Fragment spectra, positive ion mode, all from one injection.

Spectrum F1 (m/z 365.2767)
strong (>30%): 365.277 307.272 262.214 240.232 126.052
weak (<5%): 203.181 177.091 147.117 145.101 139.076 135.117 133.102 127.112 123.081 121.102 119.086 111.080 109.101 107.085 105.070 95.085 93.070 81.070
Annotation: Lauramidopropyl betaine, CCCCCCCCCCCC(=O)NCCC[N+](C)(C)CC(=O)[O-] or a close isomer (C19H38N2O3, [M+Na]+). Likely class: Carboxylic acids and derivatives. Elutes at 278 s.
Chance of each structure for C19H38N2O3 [M+Na]+: Lauramidopropyl betaine, CCCCCCCCCCCC(=O)NCCC[N+](C)(C)CC(=O)[O-] 0.91; something else 0.09
Peak assignments: m/z 107.085 C8H11+; m/z 109.101 C8H13+; m/z 126.052 C4H9NNaO2+; m/z 135.117 C10H15+; m/z 240.232 C15H30NO+; m/z 262.214 C15H29NNaO+; m/z 307.272 C17H36N2NaO+ loss of C2H2O2; m/z 365.277 C19H38N2NaO3+ precursor

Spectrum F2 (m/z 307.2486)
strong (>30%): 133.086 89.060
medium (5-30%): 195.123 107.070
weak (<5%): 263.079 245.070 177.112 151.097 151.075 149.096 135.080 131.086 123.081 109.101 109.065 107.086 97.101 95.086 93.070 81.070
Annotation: Likely formula C16H34O5 ([M+H]+, ion C16H35O5+). Likely class: Organooxygen compounds. Elutes at 306 s.
Chance of each structure for C16H34O5 [M+H]+: CCCCCCCCOCCOCCOCCOCCO 0.28; something else 0.72
Peak assignments: m/z 81.070 C6H9+; m/z 89.060 C4H9O2+; m/z 95.086 C7H11+; m/z 107.070 C4H11O3+; m/z 133.086 C6H13O3+; m/z 151.097 C6H15O4+; m/z 195.123 C8H19O5+

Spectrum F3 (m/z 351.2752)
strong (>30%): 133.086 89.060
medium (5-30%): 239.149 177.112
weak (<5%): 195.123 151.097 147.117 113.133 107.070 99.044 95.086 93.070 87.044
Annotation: Likely formula C18H38O6 ([M+H]+, ion C18H39O6+). Elutes at 308 s.
Chance of each structure for C18H38O6 [M+H]+: 3,6,9,12,15-Pentaoxatricosan-1-ol, CCCCCCCCOCCOCCOCCOCCOCCO 0.50; CCCCCC(CC)OCCOCCOCCOCCOCCO 0.04; something else 0.46
Peak assignments: m/z 89.060 C4H9O2+; m/z 133.086 C6H13O3+; m/z 177.112 C8H17O4+; m/z 195.123 C8H19O5+; m/z 239.149 C10H23O6+

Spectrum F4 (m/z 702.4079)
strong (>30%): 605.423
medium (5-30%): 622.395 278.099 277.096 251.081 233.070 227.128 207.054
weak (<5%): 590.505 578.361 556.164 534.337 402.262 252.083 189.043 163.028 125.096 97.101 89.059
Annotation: The ion is C30H65NNaO13S+. This ion alone may not settle the call. Elutes at 364 s.
Peak assignments: m/z 227.128 C12H19O4+; m/z 605.423 C30H62NaO10+ loss of H3NO3S; m/z 622.395 C29H61NNaO9S+ loss of CH4O4

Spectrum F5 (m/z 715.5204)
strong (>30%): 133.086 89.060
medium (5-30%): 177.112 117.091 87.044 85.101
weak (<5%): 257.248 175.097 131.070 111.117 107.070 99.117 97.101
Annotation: The ion is C36H75O13+. Elutes at 390 s.
Peak assignments: m/z 85.101 C6H13+; m/z 87.044 C4H7O2+; m/z 89.060 C4H9O2+; m/z 117.091 C6H13O2+; m/z 133.086 C6H13O3+; m/z 177.112 C8H17O4+

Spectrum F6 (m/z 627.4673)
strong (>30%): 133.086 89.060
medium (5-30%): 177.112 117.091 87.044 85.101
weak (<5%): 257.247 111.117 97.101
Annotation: The ion is C32H67O11+. Elutes at 392 s.
Peak assignments: m/z 85.101 C6H13+; m/z 87.044 C4H7O2+; m/z 89.060 C4H9O2+; m/z 117.091 C6H13O2+; m/z 133.086 C6H13O3+; m/z 177.112 C8H17O4+

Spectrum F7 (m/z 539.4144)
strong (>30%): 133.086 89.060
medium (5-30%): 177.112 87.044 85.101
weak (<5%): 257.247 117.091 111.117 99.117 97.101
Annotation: The ion is C28H59O9+. Elutes at 394 s.
Peak assignments: m/z 85.101 C6H13+; m/z 87.044 C4H7O2+; m/z 89.060 C4H9O2+; m/z 117.091 C6H13O2+; m/z 133.086 C6H13O3+; m/z 177.112 C8H17O4+

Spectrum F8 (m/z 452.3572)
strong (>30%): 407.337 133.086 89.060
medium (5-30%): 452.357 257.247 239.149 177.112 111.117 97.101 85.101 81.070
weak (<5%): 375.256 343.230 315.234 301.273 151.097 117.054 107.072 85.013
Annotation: Likely formula C23H46O7 ([M+NH4]+, ion C23H50NO7+). Likely class: Carboxylic acids and derivatives. Elutes at 431 s.
Chance of each structure for C23H46O7 [M+NH4]+: C=CCCCCCCCCCOCCOCCOCCOCCOCCOCCO 0.08; CCCCCCCCCCCCOCCOCCOCCOCCOCCOC=O (in silico) 0.08; something else 0.84
Peak assignments: m/z 81.070 C6H9+; m/z 85.101 C6H13+; m/z 89.060 C4H9O2+; m/z 97.101 C7H13+; m/z 111.117 C8H15+; m/z 133.086 C6H13O3+; m/z 177.112 C8H17O4+; m/z 239.149 C10H23O6+; m/z 257.247 C16H33O2+; m/z 407.337 C22H47O6+ loss of CH3NO; m/z 452.357 C23H50NO7+ precursor

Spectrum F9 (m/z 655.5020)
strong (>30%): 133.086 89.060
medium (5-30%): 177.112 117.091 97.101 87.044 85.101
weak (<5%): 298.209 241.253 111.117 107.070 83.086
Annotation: The ion is C34H71O11+. Likely class: Organooxygen compounds. Elutes at 432 s.
Peak assignments: m/z 83.086 C6H11+; m/z 85.101 C6H13+; m/z 87.044 C4H7O2+; m/z 89.060 C4H9O2+; m/z 97.101 C7H13+; m/z 117.091 C6H13O2+; m/z 133.086 C6H13O3+; m/z 177.112 C8H17O4+

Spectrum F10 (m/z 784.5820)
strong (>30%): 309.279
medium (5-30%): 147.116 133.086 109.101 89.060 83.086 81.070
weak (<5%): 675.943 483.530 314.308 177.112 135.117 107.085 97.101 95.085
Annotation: Likely formula C40H78O13 ([M+NH4]+, ion C40H82NO13+). Elutes at 453 s.
Chance of each structure for C40H78O13 [M+NH4]+: CCCCCCCCC=CCCCCCCCC(=O)OCCOCCOCCOCCOCCOCCOCCOCCOCCOCCOCCO (in silico) 0.20; something else 0.80
Peak assignments: m/z 81.070 C6H9+; m/z 83.086 C6H11+; m/z 89.060 C4H9O2+; m/z 95.085 C7H11+; m/z 109.101 C8H13+; m/z 133.086 C6H13O3+; m/z 147.116 C11H15+; m/z 309.279 C20H37O2+

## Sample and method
Study organism: Homo sapiens
Instrument: Q Exactive
Preparation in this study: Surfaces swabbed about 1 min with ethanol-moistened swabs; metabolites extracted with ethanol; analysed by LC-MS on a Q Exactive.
Extract: ethanol
Material: surface swab
Setting: house
Title: Homechem LCMS data
Repository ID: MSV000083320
